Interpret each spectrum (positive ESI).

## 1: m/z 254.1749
strong (>30%): 181.086 [C10H13O3+ (loss of C4H11N)] 198.112 [C10H16NO3+ (loss of C4H8)] 254.173 [C14H24NO3+ precursor]
medium (5-30%): 108.089 123.081 124.084 125.023 [C6H5O3+ (loss of C8H19N)] 153.091 [C9H13O2+ (loss of C5H11NO)] 167.143 [C11H19O+ (loss of C3H5NO2)] 209.153 237.148 [C14H21O3+ (loss of NH3)]
weak (<5%): 107.086 111.081 [C7H11O+ (loss of C7H13NO2)] 125.096 [C8H13O+ (loss of C6H11NO2)] 176.116 194.126 196.105 236.172
Assignment: Ion formula C14H24NO3+; adduct and structure open. Eluted at 451 s.

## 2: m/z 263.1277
strong (>30%): 123.081 159.117 [C12H15+ (loss of C3H4O4)] 202.989 263.127 [C15H19O4+ precursor]
medium (5-30%): 107.086 [C8H11+ (loss of C7H8O4)] 119.086 [C9H11+ (loss of C6H8O4)] 121.101 131.086 [C10H11+ (loss of C5H8O4)] 133.101 135.080 147.080 [C10H11O+ (loss of C5H8O3)] 147.117 [C11H15+ (loss of C4H4O4)] 149.096 [C10H13O+ (loss of C5H6O3)] 159.039 163.075 [C10H11O2+ (loss of C5H8O2)] 177.127 [C12H17O+ (loss of C3H2O3)] 205.086 [C12H13O3+ (loss of C3H6O)] 217.122
Assignment: Ion formula C15H19O4+; adduct and structure open. Eluted at 453 s.

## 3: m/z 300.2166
strong (>30%): 123.081 223.133 [C13H19O3+ (loss of C3H11NO)]
medium (5-30%): 95.086 [C7H11+] 111.044 [C6H7O2+ (loss of C10H23NO2)] 113.060 [C6H9O2+ (loss of C10H21NO2)] 121.101 137.096 139.075 [C8H11O2+ (loss of C8H19NO2)] 149.096 [C10H13O+ (loss of C6H17NO3)] 167.106 [C10H15O2+ (loss of C6H15NO2)] 177.127 179.107 205.121 207.102 219.138 225.112 265.144 283.152
Assignment: Likely formula C16H26O4 ([M+NH4]+, ion C16H30NO4+). Eluted at 455 s.

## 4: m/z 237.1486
strong (>30%): 123.081 137.096 179.107 [C11H15O2+ (loss of C3H6O)] 237.147 [C14H21O3+ precursor]
medium (5-30%): 95.086 [C7H11+ (loss of C7H10O3)] 97.065 [C6H9O+ (loss of C8H12O2)] 99.045 [C5H7O2+ (loss of C9H14O)] 107.086 [C8H11+ (loss of C6H10O3)] 109.065 [C7H9O+ (loss of C7H12O2)] 109.102 [C8H13+ (loss of C6H8O3)] 119.086 [C9H11+ (loss of C5H10O3)] 121.102 133.101 135.117 [C10H15+ (loss of C4H6O3)] 159.117 [C12H15+ (loss of C2H6O3)] 173.133 [C13H17+ (loss of CH2O2 + H2O)] 177.128 219.138
Assignment: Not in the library, but it fragments like Walleminone (C=C1CC(O)C(O)C(C)C(=O)CC2C1CC2(C)C) offset by -16.0313 = -CH4. Likely C14H20O3, observed as [M+H]+. Treat the relationship as a lead only. Eluted at 477 s.

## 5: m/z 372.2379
strong (>30%): 97.065 [C6H9O+] 123.081 169.086 [C9H13O3+]
medium (5-30%): 93.070 [C7H9+] 95.086 [C7H11+] 99.045 [C5H7O2+] 109.065 [C7H9O+] 109.101 [C8H13+] 111.081 [C7H11O+] 113.060 [C6H9O2+] 121.101 125.060 [C7H9O2+] 137.096 139.075 [C8H11O2+] 151.076 [C9H11O2+] 153.091 [C9H13O2+] 258.080 295.154 [C16H23O5+ (loss of C3H11NO)]
Assignment: Likely formula C19H30O6 ([M+NH4]+, ion C19H34NO6+). Eluted at 464 s.

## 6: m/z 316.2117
strong (>30%): 95.086 [C7H11+] 97.065 [C6H9O+] 109.101 [C8H13+] 155.107 [C9H15O2+ (loss of C7H15NO3)]
medium (5-30%): 111.044 [C6H7O2+] 123.081 137.096 141.055 [C7H9O3+ (loss of C9H21NO2)] 151.112 [C10H15O+ (loss of C6H15NO4)] 153.091 [C9H13O2+ (loss of C7H17NO3)] 165.091 [C10H13O2+ (loss of C6H17NO3)] 169.122 [C10H17O2+ (loss of C6H13NO3)] 179.107 181.159 [C12H21O+ (loss of C4H9NO4)] 197.117 [C11H17O3+ (loss of C5H13NO2)] 225.112 253.180 [C15H25O3+ (loss of CH5NO2)] 281.175 [C16H25O4+ (loss of H2O + NH3)]
Assignment: Likely formula C16H26O5 ([M+NH4]+, ion C16H30NO5+). Eluted at 492 s.

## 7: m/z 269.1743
strong (>30%): 81.071 [C6H9+ (loss of C9H16O4)] 95.086 [C7H11+ (loss of C8H14O4)] 97.065 [C6H9O+ (loss of C9H16O3)] 107.086 [C8H11+ (loss of C7H14O4)] 109.065 [C7H9O+ (loss of C8H16O3)] 109.102 [C8H13+ (loss of C7H12O4)] 111.081 [C7H11O+ (loss of C8H14O3)] 115.076 [C6H11O2+ (loss of C9H14O2)] 119.086 [C9H11+ (loss of C6H14O4)] 121.101 123.081 133.101 149.096 [C10H13O+ (loss of C5H12O3)] 153.091 [C9H13O2+ (loss of C6H12O2)] 191.143 193.122 [C12H17O2+ (loss of C3H8O2)] 233.154 [C15H21O2+ (loss of 2 H2O)] 251.163
Assignment: Ion formula C15H25O4+; adduct and structure open. Eluted at 486 s.

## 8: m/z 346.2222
strong (>30%): 81.070 [C6H9+] 95.086 [C7H11+] 97.065 [C6H9O+] 99.045 [C5H7O2+] 109.102 [C8H13+] 111.081 [C7H11O+] 123.080 141.091 [C8H13O2+] 155.107 [C9H15O2+ (loss of C8H17NO4)] 265.180 [C16H25O3+ (loss of CH7NO3)]
medium (5-30%): 85.065 [C5H9O+] 99.081 [C6H11O+] 107.086 [C8H11+] 109.065 [C7H9O+] 113.060 [C6H9O2+] 121.101 270.998 305.137
Assignment: Likely formula C17H28O6 ([M+NH4]+, ion C17H32NO6+). Eluted at 469 s.

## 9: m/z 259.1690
strong (>30%): 203.107 [C13H15O2+ (loss of C4H8)] 259.169 [C17H23O2+ precursor]
medium (5-30%): 95.086 [C7H11+ (loss of C10H12O2)] 99.081 [C6H11O+ (loss of C11H12O)] 109.102 [C8H13+ (loss of C9H10O2)] 121.102 123.081 123.117 [C9H15+ (loss of C8H8O2)] 124.120 188.084 [C12H12O2+•] 195.194 200.991 241.199
weak (<5%): 81.070 [C6H9+ (loss of C11H14O2)] 83.086 [C6H11+ (loss of C11H12O2)] 107.086 [C8H11+ (loss of C9H12O2)] 175.112 [C12H15O+ (loss of C5H8O)] 213.128 [C15H17O+ (loss of C2H6O)]
Assignment: Ion formula C17H23O2+; adduct and structure open. Eluted at 482 s.

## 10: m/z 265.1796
strong (>30%): 265.180 [C16H25O3+ precursor]
medium (5-30%): 109.065 [C7H9O+ (loss of C9H16O2)] 119.086 [C9H11+ (loss of C7H14O3)] 121.101 123.081 127.056 133.101 137.060 [C8H9O2+ (loss of C8H16O)] 145.101 [C11H13+ (loss of C5H12O3)] 157.101 159.117 [C12H15+ (loss of C4H10O3)] 161.132 [C12H17+ (loss of C4H8O3)] 163.112 [C11H15O+ (loss of C5H10O2)] 185.132 [C14H17+ (loss of C2H8O3)] 203.143 [C14H19O+ (loss of C2H6O2)] 229.122 247.132
weak (<5%): 247.170 [C16H23O2+ (loss of H2O)]
Assignment: Ion formula C16H25O3+; adduct and structure open. Co-elutes with scan 8, which gives this ion as a fragment: possibly formed in the source. Eluted at 468 s.

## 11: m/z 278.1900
strong (>30%): 233.133 [C18H17+ (loss of C2H7N)] 278.190 [C20H24N+ precursor]
medium (5-30%): 84.081 [C5H10N+ (loss of C15H14)] 91.055 [C7H7+ (loss of C13H17N)] 105.070 [C8H9+ (loss of C12H15N)] 117.070 [C9H9+ (loss of C11H15N)] 155.085 [C12H11+ (loss of C8H13N)] 191.085 [C15H11+ (loss of C5H13N)] 205.101 [C16H13+ (loss of C4H11N)] 218.109 219.174
weak (<5%): 123.042 123.081 129.070 [C10H9+ (loss of C10H15N)] 178.077 179.086 [C14H11+ (loss of C6H13N)] 204.093 215.106
Assignment: Ion formula C20H24N+; adduct and structure open. Class: Dibenzocycloheptenes. Eluted at 452 s.

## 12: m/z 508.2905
strong (>30%): 135.080 173.096 [C12H13O+] 209.117 [C12H17O3+]
medium (5-30%): 115.076 [C6H11O2+] 133.065 [C9H9O+] 171.102 [C9H15O3+] 191.107 [C12H15O2+] 323.187 [C18H27O5+ (loss of C9H15NO3)] 339.180 [C18H27O6+ (loss of C9H15NO2)]
weak (<5%): 97.065 [C6H9O+] 105.070 107.049 [C7H7O+] 161.096 175.111 265.143 341.174 455.243 [C27H35O6+ (loss of 2 H2O + NH3)] 473.253
Assignment: Likely formula C27H38O8 ([M+NH4]+, ion C27H42NO8+). Class: Benzene and substituted derivatives. Eluted at 483 s.

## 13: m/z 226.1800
strong (>30%): 81.071 [C6H9+ (loss of C7H15NO2)] 95.086 [C7H11+ (loss of C6H13NO2)] 162.007 163.148 [C12H19+ (loss of CH5NO2)] 180.175 [C12H22N+ (loss of CH2O2)] 226.180 [C13H24NO2+ precursor]
medium (5-30%): 83.086 [C6H11+ (loss of C7H13NO2)] 84.960 93.070 [C7H9+ (loss of C6H15NO2)] 97.102 [C7H13+ (loss of C6H11NO2)] 107.086 [C8H11+ (loss of C5H13NO2)] 109.101 [C8H13+ (loss of C5H11NO2)] 111.081 [C7H11O+ (loss of C6H13NO)] 121.101 143.997 150.136 198.185 [C12H24NO+ (loss of CO)] 208.169
Assignment: Ion formula C13H24NO2+; adduct and structure open. Eluted at 459 s.
Ranked candidates: 0.07 13-amino-13-oxotridecanoic acid, NC(=O)CCCCCCCCCCCC(=O)O as [M+H-H2O]+ (in silico) | 0.04 12-cyanododecanoic acid, N#CCCCCCCCCCCCC(=O)O as [M+H]+ | 0.89 not listed

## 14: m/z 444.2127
strong (>30%): 234.112 [C13H16NO3+]
medium (5-30%): 135.081 161.096 [C11H13O+] 173.096 [C12H13O+] 427.187 [C23H27N2O6+ (loss of NH3)]
weak (<5%): 95.086 97.065 [C6H9O+] 99.044 100.040 107.086 109.065 109.101 113.060 123.081 139.075 145.101 147.080 169.086
Assignment: Ion formula C23H30N3O6+; adduct and structure open. Class: Benzene and substituted derivatives. Eluted at 480 s.

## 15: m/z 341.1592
strong (>30%): 95.086 [C7H11+] 97.065 [C6H9O+] 107.086 [C8H11+] 109.102 [C8H13+] 123.081 147.081 [C10H11O+ (loss of C7H14O6)] 149.096 [C10H13O+ (loss of C7H12O6)] 159.117 [C12H15+ (loss of C5H10O7)] 165.091 [C10H13O2+ (loss of C7H12O5)] 175.076 [C11H11O2+ (loss of C6H14O5)] 193.086 [C11H13O3+ (loss of C6H12O4)] 201.128 [C14H17O+ (loss of C3H8O6)] 219.138 [C14H19O2+ (loss of C3H6O5)] 245.116 263.128 [C15H19O4+ (loss of C2H6O3)] 305.138 [C17H21O5+ (loss of 2 H2O)]
medium (5-30%): 135.081 173.133 [C13H17+ (loss of C4H8O7)]
Assignment: Best ion formula, uncertain: C17H25O7+. Eluted at 454 s.

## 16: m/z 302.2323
strong (>30%): 95.086 [C7H11+] 97.065 [C6H9O+] 99.045 [C5H7O2+] 99.081 [C6H11O+] 101.060 [C5H9O2+] 107.086 [C8H11+ (loss of C8H21NO4)] 109.065 [C7H9O+ (loss of C9H23NO3)] 109.102 [C8H13+ (loss of C8H19NO4)] 113.060 [C6H9O2+ (loss of C10H23NO2)] 121.101 123.081 125.096 [C8H13O+ (loss of C8H19NO3)] 127.076 [C7H11O2+ (loss of C9H21NO2)] 151.111 [C10H15O+ (loss of C6H17NO3)] 167.107 207.137 225.148 267.159
Assignment: Likely formula C16H28O4 ([M+NH4]+, ion C16H32NO4+). Eluted at 468 s.

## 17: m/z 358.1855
strong (>30%): 97.065 [C6H9O+] 99.044 [C5H7O2+] 109.065 [C7H9O+] 111.044 [C6H7O2+] 123.081 139.075 [C8H11O2+] 147.080 [C10H11O+] 149.096 [C10H13O+] 159.117 [C12H15+ (loss of C5H13NO7)] 175.112 [C12H15O+ (loss of C5H13NO6)] 193.086 [C11H13O3+ (loss of C6H15NO4)] 219.138 [C14H19O2+ (loss of C3H9NO5)] 221.117 [C13H17O3+ (loss of C4H11NO4)] 263.128 [C15H19O4+ (loss of C2H9NO3)] 281.139 [C15H21O5+ (loss of C2H7NO2)] 305.139 [C17H21O5+ (loss of 2 H2O + NH3)] 323.148
medium (5-30%): 107.086 [C8H11+]
Assignment: Likely formula C17H24O7 ([M+NH4]+, ion C17H28NO7+). Eluted at 451 s.

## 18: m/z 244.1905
strong (>30%): 226.180 [C13H24NO2+ (loss of H2O)]
medium (5-30%): 81.070 [C6H9+ (loss of C7H17NO3)] 83.086 [C6H11+ (loss of C7H15NO3)] 95.086 [C7H11+ (loss of C6H15NO3)] 97.102 [C7H13+ (loss of C6H13NO3)] 107.086 [C8H11+ (loss of C5H15NO3)] 109.102 [C8H13+ (loss of C5H13NO3)] 121.101 149.132 [C11H17+ (loss of C2H9NO3)] 163.148 [C12H19+ (loss of CH7NO3)] 167.107 [C10H15O2+ (loss of C3H11NO)] 173.132 [C13H17+ (loss of H9NO3)] 180.175 [C12H22N+ (loss of CH2O2 + H2O)] 181.159 [C12H21O+ (loss of CH5NO2)] 198.185 [C12H24NO+ (loss of CH2O2)] 201.078 208.169 [C13H22NO+ (loss of 2 H2O)] 209.154 [C13H21O2+ (loss of H2O + NH3)]
Assignment: Ion formula C13H26NO3+; adduct and structure open. Class: Fatty Acyls. Eluted at 458 s.

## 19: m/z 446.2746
strong (>30%): 97.065 [C6H9O+] 111.081 [C7H11O+] 113.060 [C6H9O2+] 123.081 153.091 [C9H13O2+] 155.070 [C8H11O3+] 195.101 [C11H15O3+] 213.112 [C11H17O4+]
medium (5-30%): 95.086 [C7H11+] 101.060 [C5H9O2+] 107.086 [C8H11+] 109.065 [C7H9O+] 109.101 [C8H13+] 121.101 135.081 139.076 [C8H11O2+] 169.086 [C9H13O3+] 183.102 [C10H15O3+]
Assignment: Likely formula C22H36O8 ([M+NH4]+, ion C22H40NO8+). Eluted at 453 s.

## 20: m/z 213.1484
strong (>30%): 81.070 [C6H9+ (loss of C6H12O3)] 83.086 [C6H11+ (loss of C6H10O3)] 93.070 [C7H9+ (loss of C5H12O3)] 95.086 [C7H11+ (loss of C5H10O3)] 97.065 [C6H9O+ (loss of C6H12O2)] 107.086 [C8H11+ (loss of C4H10O3)] 109.065 [C7H9O+ (loss of C5H12O2)] 109.102 [C8H13+ (loss of C4H8O3)] 111.081 [C7H11O+ (loss of C5H10O2)] 121.101 123.081 125.096 [C8H13O+ (loss of C4H8O2)] 135.081 137.096 149.132 [C11H17+ (loss of CH2O2 + H2O)] 153.091 [C9H13O2+ (loss of C3H8O)] 167.143 [C11H19O+ (loss of CH2O2)] 195.138 [C12H19O2+ (loss of H2O)]
Assignment: Ion formula C12H21O3+; adduct and structure open. Eluted at 467 s.

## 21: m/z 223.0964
strong (>30%): 107.086 [C8H11+ (loss of C4H4O4)] 109.102 [C8H13+ (loss of C4H2O4)] 121.101 123.081 135.081 147.117 223.097 [C12H15O4+ precursor]
medium (5-30%): 95.086 [C7H11+ (loss of C5H4O4)] 119.086 [C9H11+ (loss of C3H4O4)] 123.117 [C9H15+ (loss of C3O4)] 127.112 149.023 [C8H5O3+ (loss of C4H10O)] 149.096 [C10H13O+ (loss of C2H2O3)] 165.128 177.091 [C11H13O2+ (loss of CH2O2)] 177.127 187.148 205.122
Assignment: Ion formula C12H15O4+; adduct and structure open. Eluted at 476 s.

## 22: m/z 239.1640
strong (>30%): 121.101 123.081 163.112 [C11H15O+ (loss of C3H8O2)]
medium (5-30%): 95.086 [C7H11+ (loss of C7H12O3)] 107.086 [C8H11+ (loss of C6H12O3)] 109.102 [C8H13+ (loss of C6H10O3)] 119.086 [C9H11+ (loss of C5H12O3)] 123.117 [C9H15+ (loss of C5H8O3)] 133.101 135.117 [C10H15+ (loss of C4H8O3)] 137.096 145.101 [C11H13+ (loss of C3H10O3)] 163.075 179.107 [C11H15O2+ (loss of C3H8O)] 203.143 [C14H19O+ (loss of 2 H2O)] 221.118 221.153 [C14H21O2+ (loss of H2O)] 239.164 [C14H23O3+ precursor]
Assignment: Ion formula C14H23O3+; adduct and structure open. Eluted at 471 s.

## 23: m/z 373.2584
strong (>30%): 107.086 [C8H11+] 115.076 [C6H11O2+]
medium (5-30%): 79.055 [C6H7+] 81.070 [C6H9+] 97.065 [C6H9O+] 99.081 [C6H11O+] 109.101 [C8H13+] 117.091 [C6H13O2+] 123.081 135.102 [C6H15O3+] 231.159 [C12H23O4+ (loss of C8H14O2)] 355.248 [C20H35O5+ (loss of H2O)]
weak (<5%): 95.086 109.065 111.081 125.096 [C8H13O+] 137.096 259.192
Assignment: Likely formula C20H36O6 ([M+H]+, ion C20H37O6+). Class: Fatty Acyls. Eluted at 471 s.

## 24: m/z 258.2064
strong (>30%): 121.101 123.117 [C9H15+ (loss of C5H13NO3)] 163.148 [C12H19+ (loss of C2H9NO3)] 199.169 [C12H23O2+ (loss of C2H5NO)] 241.145
medium (5-30%): 81.070 [C6H9+ (loss of C8H19NO3)] 95.086 [C7H11+ (loss of C7H17NO3)] 107.086 [C8H11+ (loss of C6H17NO3)] 109.101 [C8H13+ (loss of C6H15NO3)] 119.086 [C9H11+ (loss of C5H17NO3)] 123.081 135.117 [C10H15+ (loss of C4H13NO3)] 147.117 [C11H15+ (loss of C3H13NO3)] 181.159 [C12H21O+ (loss of C2H7NO2)] 187.148 [C14H19+ (loss of H9NO3)] 223.133 223.169 241.181 [C14H25O3+ (loss of NH3)]
Assignment: Likely formula C14H24O3 ([M+NH4]+, ion C14H28NO3+). Eluted at 472 s.

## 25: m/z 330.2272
strong (>30%): 97.065 [C6H9O+] 99.044 [C5H7O2+] 123.081
medium (5-30%): 95.086 [C7H11+] 107.086 [C8H11+] 109.065 [C7H9O+] 109.101 [C8H13+] 111.081 [C7H11O+] 121.101 123.117 [C9H15+] 135.117 [C10H15+ (loss of C7H17NO5)] 139.075 [C8H11O2+ (loss of C9H21NO3)] 157.086 [C8H13O3+ (loss of C9H19NO2)] 165.091 [C10H13O2+ (loss of C7H19NO3)] 169.086 [C9H13O3+ (loss of C8H19NO2)] 227.128 [C12H19O4+ (loss of C5H13NO)] 295.155 302.102
Assignment: Likely formula C17H28O5 ([M+NH4]+, ion C17H32NO5+). Eluted at 457 s.

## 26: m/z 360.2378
strong (>30%): 95.086 [C7H11+] 97.065 [C6H9O+] 99.044 [C5H7O2+] 109.065 [C7H9O+] 109.101 [C8H13+] 111.081 [C7H11O+] 123.081 137.096 165.091 [C10H13O2+ (loss of C8H21NO4)] 223.097 251.091 269.102
medium (5-30%): 113.060 [C6H9O2+] 115.076 [C6H11O2+] 121.101 135.080 149.096 [C10H13O+] 211.097
Assignment: Likely formula C18H30O6 ([M+NH4]+, ion C18H34NO6+). Eluted at 466 s.

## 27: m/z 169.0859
strong (>30%): 95.086 [C7H11+ (loss of C2H2O3)] 109.065 [C7H9O+ (loss of C2H4O2)] 169.086 [C9H13O3+ precursor]
medium (5-30%): 81.070 [C6H9+ (loss of C3H4O3)] 111.044 [C6H7O2+ (loss of C3H6O)] 123.081 127.039 [C6H7O3+ (loss of C3H6)]
weak (<5%): 79.055 [C6H7+ (loss of C3H6O3)] 86.956 109.029 [C6H5O2+ (loss of C3H8O)] 109.102 113.060 [C6H9O2+ (loss of C3H4O)] 123.117 124.112 125.107 127.075 [C7H11O2+ (loss of C2H2O)] 151.076 [C9H11O2+ (loss of H2O)] 151.112
Assignment: Ion formula C9H13O3+; adduct and structure open. Eluted at 492 s.

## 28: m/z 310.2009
strong (>30%): 209.117 [C12H17O3+ (loss of C5H11NO)] 236.128 [C13H18NO3+ (loss of C4H10O)] 237.112 [C13H17O4+ (loss of C4H11N)]
medium (5-30%): 96.045 [C5H6NO+] 111.081 [C7H11O+ (loss of C10H17NO3)] 123.081 138.055 [C7H8NO2+ (loss of C10H20O2)] 153.055 [C8H9O3+ (loss of C9H19NO)] 177.091 [C11H13O2+ (loss of C6H15NO2)] 180.065 [C9H10NO3+ (loss of C8H18O)] 181.050 [C9H9O4+ (loss of C8H19N)] 191.107 [C12H15O2+ (loss of C5H13NO2)] 208.133 [C12H18NO2+ (loss of C5H10O2)] 219.101 275.165 [C17H23O3+ (loss of H2O + NH3)] 292.191 [C17H26NO3+ (loss of H2O)] 293.174 310.205 [C17H28NO4+ precursor]
Assignment: Ion formula C17H28NO4+; adduct and structure open. Eluted at 488 s.

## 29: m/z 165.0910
strong (>30%): 147.080 [C10H11O+ (loss of H2O)] 165.091 [C10H13O2+ precursor]
medium (5-30%): 91.055 [C7H7+ (loss of C3H6O2)] 109.101 [C8H13+ (loss of C2O2)] 119.086 [C9H11+ (loss of CH2O2)] 123.081
weak (<5%): 81.070 95.086 [C7H11+ (loss of C3H2O2)] 105.070 107.086 109.065 121.101 123.117 129.070 132.057 137.096 142.026 147.116
Assignment: Ion formula C10H13O2+; adduct and structure open. Co-elutes with scan 26, which gives this ion as a fragment: possibly formed in the source. Eluted at 464 s.

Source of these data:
Instrument: Q Exactive
This injection: run type: blank; method: IODA acquisition, positive mode
Title: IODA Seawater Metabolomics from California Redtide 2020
